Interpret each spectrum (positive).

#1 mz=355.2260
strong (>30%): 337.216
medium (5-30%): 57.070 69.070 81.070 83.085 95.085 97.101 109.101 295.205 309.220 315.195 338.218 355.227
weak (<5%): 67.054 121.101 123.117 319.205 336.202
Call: Ion formula C23H31O3+; adduct and structure open. Elutes at 7.0 min.

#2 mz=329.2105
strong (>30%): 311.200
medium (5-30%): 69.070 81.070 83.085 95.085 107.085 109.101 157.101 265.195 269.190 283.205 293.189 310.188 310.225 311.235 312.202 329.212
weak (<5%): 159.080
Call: Ion formula C21H29O3+; adduct and structure open. Elutes at 7.0 min.

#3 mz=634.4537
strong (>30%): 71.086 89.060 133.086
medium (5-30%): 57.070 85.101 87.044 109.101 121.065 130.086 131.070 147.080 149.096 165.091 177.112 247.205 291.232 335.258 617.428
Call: Ion formula C33H64NO10+; adduct and structure open. Elutes at 7.1 min.

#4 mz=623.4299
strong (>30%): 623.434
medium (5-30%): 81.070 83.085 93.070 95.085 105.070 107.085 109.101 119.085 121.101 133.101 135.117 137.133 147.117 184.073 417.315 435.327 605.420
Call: Unknown. Elutes at 7.1 min.

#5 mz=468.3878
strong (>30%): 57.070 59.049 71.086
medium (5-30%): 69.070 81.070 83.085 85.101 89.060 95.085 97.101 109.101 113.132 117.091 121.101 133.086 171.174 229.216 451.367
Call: Ion C24H54NO7+, likely [M+NH4]+ of C24H50O7; structure open. Class: Organooxygen compounds. Elutes at 7.1 min.
Structure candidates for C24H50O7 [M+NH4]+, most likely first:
- CCCCCCCCOCC(C)OCC(C)OCC(C)OCC(C)OCCOCCO (in silico), p=0.11
- CCCCC(CC)COCC(C)OCC(C)OCC(C)OCC(C)OCCOCCO (in silico), p=0.03
- something else, p=0.86

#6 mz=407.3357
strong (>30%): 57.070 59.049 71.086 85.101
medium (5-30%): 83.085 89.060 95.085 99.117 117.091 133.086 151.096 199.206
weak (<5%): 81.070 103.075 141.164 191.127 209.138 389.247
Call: Ion C22H47O6+, likely [M+H]+ of C22H46O6; structure open. Class: Organooxygen compounds. Elutes at 7.3 min.
Structure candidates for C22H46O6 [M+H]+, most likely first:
- CCCCCCCCCCOCC(C)OCC(C)OCCOCCOCCO (in silico), p=0.15
- something else, p=0.85

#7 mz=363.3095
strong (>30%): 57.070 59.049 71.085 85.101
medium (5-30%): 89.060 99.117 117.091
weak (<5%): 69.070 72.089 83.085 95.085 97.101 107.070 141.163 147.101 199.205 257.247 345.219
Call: Ion C20H43O5+, likely [M+H]+ of C20H42O5; structure open. Class: Organooxygen compounds. Elutes at 7.3 min.
Structure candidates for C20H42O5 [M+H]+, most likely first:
- CCCCC(CC)COCC(C)OCC(C)OCC(C)OCC(C)O, p=0.16
- CCCCCCCCOCC(C)OCC(C)OCC(C)OCC(C)O, p=0.14
- 3,6,9,12-Tetraoxatetracosan-1-ol, CCCCCCCCCCCCOCCOCCOCCOCCO, p=0.07
- 2-[2-[2-(2-octoxypropoxy)propoxy]propoxy]propan-1-ol, CCCCCCCCOC(C)COC(C)COC(C)COC(C)CO, p=0.04
- CCCCC(CC)COC(C)COC(C)COC(C)COC(C)CO, p=0.03
- something else, p=0.56

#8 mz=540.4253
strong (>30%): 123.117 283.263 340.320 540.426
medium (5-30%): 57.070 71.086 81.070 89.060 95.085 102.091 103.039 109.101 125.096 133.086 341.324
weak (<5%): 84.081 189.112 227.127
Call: Ion formula C31H58NO6+; adduct and structure open. Class: Fatty Acyls. Elutes at 7.4 min.

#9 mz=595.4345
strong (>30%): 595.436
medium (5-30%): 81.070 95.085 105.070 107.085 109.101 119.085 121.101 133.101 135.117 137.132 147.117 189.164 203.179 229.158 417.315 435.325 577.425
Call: Precursor ion composition C38H59O5+; no structure assigned. Elutes at 7.4 min.

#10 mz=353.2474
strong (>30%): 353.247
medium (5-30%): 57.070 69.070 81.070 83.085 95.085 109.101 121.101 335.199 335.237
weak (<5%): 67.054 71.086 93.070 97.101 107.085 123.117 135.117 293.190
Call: Ion formula C24H33O2+; adduct and structure open. Elutes at 7.5 min.

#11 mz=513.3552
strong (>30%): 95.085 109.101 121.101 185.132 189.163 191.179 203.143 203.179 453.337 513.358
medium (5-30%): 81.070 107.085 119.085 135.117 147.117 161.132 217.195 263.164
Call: Best formula C32H48O5 as [M+H]+; not identified further. Elutes at 7.5 min.

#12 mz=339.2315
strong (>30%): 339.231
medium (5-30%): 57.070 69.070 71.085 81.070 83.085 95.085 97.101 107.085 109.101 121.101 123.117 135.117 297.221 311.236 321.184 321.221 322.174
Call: Ion formula C23H31O2+; adduct and structure open. Elutes at 7.6 min.

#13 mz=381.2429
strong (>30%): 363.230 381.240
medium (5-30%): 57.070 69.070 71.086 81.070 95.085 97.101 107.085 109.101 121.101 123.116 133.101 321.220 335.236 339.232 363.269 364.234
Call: Tentative composition C25H33O3+. Elutes at 7.6 min.

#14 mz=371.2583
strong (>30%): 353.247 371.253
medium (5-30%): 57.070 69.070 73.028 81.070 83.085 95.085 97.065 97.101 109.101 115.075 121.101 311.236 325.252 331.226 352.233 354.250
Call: Unassigned. Elutes at 7.6 min.

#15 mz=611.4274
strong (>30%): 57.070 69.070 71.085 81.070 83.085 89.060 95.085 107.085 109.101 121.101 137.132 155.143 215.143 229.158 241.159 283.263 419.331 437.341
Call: Ion formula C38H59O6+; adduct and structure open. Elutes at 7.7 min.

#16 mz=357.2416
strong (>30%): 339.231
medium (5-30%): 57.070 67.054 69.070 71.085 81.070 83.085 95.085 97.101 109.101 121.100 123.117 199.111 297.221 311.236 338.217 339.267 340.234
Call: Ion formula C23H33O3+; adduct and structure open. Elutes at 7.7 min.

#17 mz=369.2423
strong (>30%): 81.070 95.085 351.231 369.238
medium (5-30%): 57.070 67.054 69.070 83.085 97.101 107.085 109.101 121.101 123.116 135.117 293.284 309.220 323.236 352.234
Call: Tentative composition C24H33O3+. Elutes at 7.7 min.

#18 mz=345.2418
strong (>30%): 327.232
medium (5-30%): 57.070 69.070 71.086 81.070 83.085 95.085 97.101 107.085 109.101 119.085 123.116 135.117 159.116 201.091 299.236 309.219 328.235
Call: Ion formula C22H33O3+; adduct and structure open. Elutes at 7.7 min.

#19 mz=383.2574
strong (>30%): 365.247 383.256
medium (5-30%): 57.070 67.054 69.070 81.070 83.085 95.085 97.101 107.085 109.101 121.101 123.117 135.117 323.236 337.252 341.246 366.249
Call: Ion formula C25H35O3+; adduct and structure open. Elutes at 7.8 min.

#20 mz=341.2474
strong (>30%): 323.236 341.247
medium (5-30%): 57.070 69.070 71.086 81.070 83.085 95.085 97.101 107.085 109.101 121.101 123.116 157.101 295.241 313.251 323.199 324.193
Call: Ion formula C23H33O2+; adduct and structure open. Elutes at 7.8 min.

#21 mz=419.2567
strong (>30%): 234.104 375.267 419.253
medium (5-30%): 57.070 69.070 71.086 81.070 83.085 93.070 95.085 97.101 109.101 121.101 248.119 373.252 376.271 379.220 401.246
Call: Formula only (level 4): ion C28H35O3+; adduct uncertain. Elutes at 7.8 min.

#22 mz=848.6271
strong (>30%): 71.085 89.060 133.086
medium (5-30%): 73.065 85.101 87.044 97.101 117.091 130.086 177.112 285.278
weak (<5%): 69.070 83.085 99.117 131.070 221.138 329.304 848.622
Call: Ion C42H90NO15+, likely [M+NH4]+ of C42H86O15; structure open. Elutes at 7.9 min.
Structure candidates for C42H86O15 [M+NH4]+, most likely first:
- CCCCCCCCCCCCCCOCCOCCOCCOCCOCCOCCOCCOCCOCCOCCOCCOCCOCCOCCO, p=0.30
- something else, p=0.70

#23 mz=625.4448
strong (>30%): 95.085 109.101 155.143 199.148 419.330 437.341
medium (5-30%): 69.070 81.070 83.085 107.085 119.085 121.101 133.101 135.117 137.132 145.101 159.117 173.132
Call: Ion formula C39H61O6+; adduct and structure open. Elutes at 7.9 min.

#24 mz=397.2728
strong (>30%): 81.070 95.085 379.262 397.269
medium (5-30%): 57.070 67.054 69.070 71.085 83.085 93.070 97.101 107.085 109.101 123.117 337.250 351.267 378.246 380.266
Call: No confident match or formula. Elutes at 7.9 min.

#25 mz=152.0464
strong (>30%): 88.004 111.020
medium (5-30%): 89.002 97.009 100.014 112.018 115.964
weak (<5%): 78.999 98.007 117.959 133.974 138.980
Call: Not annotated. Elutes at 7.9 min.

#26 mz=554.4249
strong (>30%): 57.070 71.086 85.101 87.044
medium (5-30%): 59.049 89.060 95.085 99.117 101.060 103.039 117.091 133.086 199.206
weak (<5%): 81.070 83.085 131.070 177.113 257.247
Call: Ion C28H60NO9+, likely [M+NH4]+ of C28H56O9; structure open. Elutes at 7.9 min.

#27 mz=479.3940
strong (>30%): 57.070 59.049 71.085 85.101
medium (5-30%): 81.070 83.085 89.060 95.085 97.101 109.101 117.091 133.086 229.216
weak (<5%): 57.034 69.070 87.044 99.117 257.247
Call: Ion C26H55O7+, likely [M+H]+ of C26H54O7; structure open. Elutes at 7.9 min.
Structure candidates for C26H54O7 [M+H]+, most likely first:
- CCCCCCCCCCOCC(C)OCC(C)OCC(C)OCC(C)OCCOCCO (in silico), p=0.15
- something else, p=0.85

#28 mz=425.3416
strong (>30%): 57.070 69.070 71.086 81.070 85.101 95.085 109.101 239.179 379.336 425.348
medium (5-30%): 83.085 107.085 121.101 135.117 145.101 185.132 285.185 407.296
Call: No confident match or formula. Elutes at 7.9 min.

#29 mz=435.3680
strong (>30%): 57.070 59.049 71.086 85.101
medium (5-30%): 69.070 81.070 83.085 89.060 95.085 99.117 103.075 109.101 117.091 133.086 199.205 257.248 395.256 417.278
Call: Ion C24H51O6+, likely [M+H]+ of C24H50O6; structure open. Elutes at 8.0 min.

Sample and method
Source given for the study: built environment
MS platform: Q Exactive
Preparation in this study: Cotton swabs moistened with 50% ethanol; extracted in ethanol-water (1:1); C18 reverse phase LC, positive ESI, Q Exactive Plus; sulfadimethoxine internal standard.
Run details: method: C18 positive ESI Q Exactive Plus; extract: 50% ethanol; setting: teaching building; material: cloth surface swab; surface location: elevatorFloor
Title: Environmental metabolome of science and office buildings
Tags: built environment
MassIVE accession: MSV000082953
